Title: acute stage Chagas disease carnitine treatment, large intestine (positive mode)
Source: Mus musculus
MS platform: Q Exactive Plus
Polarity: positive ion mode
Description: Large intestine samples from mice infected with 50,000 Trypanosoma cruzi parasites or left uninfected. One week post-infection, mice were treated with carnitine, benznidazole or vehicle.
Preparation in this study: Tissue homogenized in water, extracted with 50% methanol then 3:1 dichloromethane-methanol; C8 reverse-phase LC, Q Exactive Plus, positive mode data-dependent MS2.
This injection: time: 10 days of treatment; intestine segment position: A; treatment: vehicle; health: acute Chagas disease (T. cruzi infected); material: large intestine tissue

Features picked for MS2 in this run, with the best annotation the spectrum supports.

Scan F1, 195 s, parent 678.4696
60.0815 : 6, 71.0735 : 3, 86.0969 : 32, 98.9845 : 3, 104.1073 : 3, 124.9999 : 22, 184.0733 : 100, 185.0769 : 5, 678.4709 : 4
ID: Ion formula C35H69NO9P+; adduct and structure open. Likely class: Glycerophospholipids. Estimated probability 0.98.
Peak assignments: 60.0815 = C3H10N+; 86.0969 = C5H12N+; 124.9999 = C2H6O4P+; 184.0733 = C5H15NO4P+; 678.4709 = C35H69NO9P+ (precursor)

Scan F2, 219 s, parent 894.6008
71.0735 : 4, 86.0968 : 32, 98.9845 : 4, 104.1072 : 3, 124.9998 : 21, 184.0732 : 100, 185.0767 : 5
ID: Formula only (level 4): ion C53H85NO8P+; adduct uncertain.
Peak assignments: 86.0968 = C5H12N+; 124.9998 = C2H6O4P+; 184.0732 = C5H15NO4P+

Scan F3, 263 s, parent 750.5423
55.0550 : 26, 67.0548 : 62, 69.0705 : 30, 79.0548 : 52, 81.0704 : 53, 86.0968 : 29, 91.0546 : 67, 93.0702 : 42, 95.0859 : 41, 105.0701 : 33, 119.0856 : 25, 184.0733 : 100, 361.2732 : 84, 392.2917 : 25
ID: Ion formula C41H78NNaO7P+; adduct and structure open. Likely class: Glycerophospholipids. This ion alone may not settle the call. Estimated probability 0.92.
Peak assignments: 55.0550 = C4H7+; 67.0548 = C5H7+; 69.0705 = C5H9+; 79.0548 = C6H7+; 81.0704 = C6H9+; 86.0968 = C5H12N+; 91.0546 = C7H7+; 93.0702 = C7H9+; 95.0859 = C7H11+; 105.0701 = C8H9+; 119.0856 = C9H11+

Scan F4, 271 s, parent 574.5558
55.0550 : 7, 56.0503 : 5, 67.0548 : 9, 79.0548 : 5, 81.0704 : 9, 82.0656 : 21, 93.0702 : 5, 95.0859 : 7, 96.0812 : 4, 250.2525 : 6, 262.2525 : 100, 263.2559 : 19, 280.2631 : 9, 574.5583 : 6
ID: Ion formula C38H72NO2+; adduct and structure open. Estimated probability 1.00.
Peak assignments: 55.0550 = C4H7+; 56.0503 = C3H6N+; 67.0548 = C5H7+; 79.0548 = C6H7+; 81.0704 = C6H9+; 82.0656 = C5H8N+; 93.0702 = C7H9+; 95.0859 = C7H11+; 96.0812 = C6H10N+; 250.2525 = C17H32N+; 262.2525 = C18H32N+; 280.2631 = C18H34NO+; 574.5583 = C38H72NO2+ (precursor)

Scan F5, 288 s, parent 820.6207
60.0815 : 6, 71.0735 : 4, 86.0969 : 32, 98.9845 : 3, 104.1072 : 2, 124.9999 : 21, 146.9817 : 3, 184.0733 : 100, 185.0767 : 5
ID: Ion C48H87NO7P+, likely [M+H]+ of C48H86NO7P; structure open. Likely class: Glycerophospholipids. Estimated probability 0.93.
Peak assignments: 60.0815 = C3H10N+; 86.0969 = C5H12N+; 124.9999 = C2H6O4P+; 184.0733 = C5H15NO4P+

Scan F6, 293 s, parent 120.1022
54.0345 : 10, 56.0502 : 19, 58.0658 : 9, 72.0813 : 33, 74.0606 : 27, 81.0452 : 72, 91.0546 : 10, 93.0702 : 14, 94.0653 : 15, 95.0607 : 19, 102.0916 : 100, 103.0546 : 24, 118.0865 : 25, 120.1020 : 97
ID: Ion formula C5H14NO2+; adduct and structure open. Estimated probability 0.98.
Peak assignments: 54.0345 = C3H4N+ loss of C2H10O2; 56.0502 = C3H6N+ loss of C2H8O2; 58.0658 = C3H8N+ loss of C2H6O2; 72.0813 = C4H10N+ loss of CH4O2; 74.0606 = C3H8NO+ loss of C2H6O; 102.0916 = C5H12NO+ loss of H2O; 120.1020 = C5H14NO2+ (precursor)

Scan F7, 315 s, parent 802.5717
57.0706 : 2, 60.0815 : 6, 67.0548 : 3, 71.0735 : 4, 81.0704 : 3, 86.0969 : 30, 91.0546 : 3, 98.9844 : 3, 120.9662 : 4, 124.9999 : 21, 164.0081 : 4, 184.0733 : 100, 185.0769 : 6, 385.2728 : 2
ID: Precursor ion composition C47H81NO7P+; no structure assigned.
Peak assignments: 60.0815 = C3H10N+; 86.0969 = C5H12N+; 124.9999 = C2H6O4P+; 184.0733 = C5H15NO4P+

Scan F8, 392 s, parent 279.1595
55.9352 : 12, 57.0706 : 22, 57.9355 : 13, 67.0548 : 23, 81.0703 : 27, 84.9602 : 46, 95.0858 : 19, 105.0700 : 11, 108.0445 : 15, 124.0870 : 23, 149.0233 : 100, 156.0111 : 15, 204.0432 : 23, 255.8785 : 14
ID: Ion formula C16H23O4+; adduct and structure open. Estimated probability 1.00.
Peak assignments: 57.0706 = C4H9+; 67.0548 = C5H7+; 81.0703 = C6H9+ loss of C10H14O4; 95.0858 = C7H11+ loss of C9H12O4; 105.0700 = C8H9+ loss of C8H14O4; 149.0233 = C8H5O3+ loss of C8H18O
Structure candidates for C16H22O4 [M+H]+, most likely first: Dibutyl phthalate, CCCCOC(=O)c1ccccc1C(=O)OCCCC: 0.11; not listed: 0.89

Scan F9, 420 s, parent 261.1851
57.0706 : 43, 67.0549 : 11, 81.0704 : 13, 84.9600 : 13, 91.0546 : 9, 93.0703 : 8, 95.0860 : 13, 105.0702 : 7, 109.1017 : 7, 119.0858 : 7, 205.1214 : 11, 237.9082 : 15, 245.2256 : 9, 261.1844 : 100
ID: Ion formula C17H25O2+; adduct and structure open. Estimated probability 0.99.
Peak assignments: 57.0706 = C4H9+; 67.0549 = C5H7+ loss of C12H18O2; 81.0704 = C6H9+ loss of C11H16O2; 91.0546 = C7H7+ loss of C10H18O2; 93.0703 = C7H9+ loss of C10H16O2; 95.0860 = C7H11+ loss of C10H14O2; 105.0702 = C8H9+ loss of C9H16O2; 109.1017 = C8H13+ loss of C9H12O2; 119.0858 = C9H11+ loss of C8H14O2; 261.1844 = C17H25O2+ (precursor)
Structure candidates for C17H24O2 [M+H]+, most likely first: CC(=O)c1cc(C(C)(C)C)c(C=O)c(C(C)(C)C)c1 (in silico): 0.08; 3-(3,5-ditert-butyl-4-hydroxyphenyl)prop-1-en-1-one, CC(C)(C)c1cc(CC=C=O)cc(C(C)(C)C)c1O: 0.06; not listed: 0.86
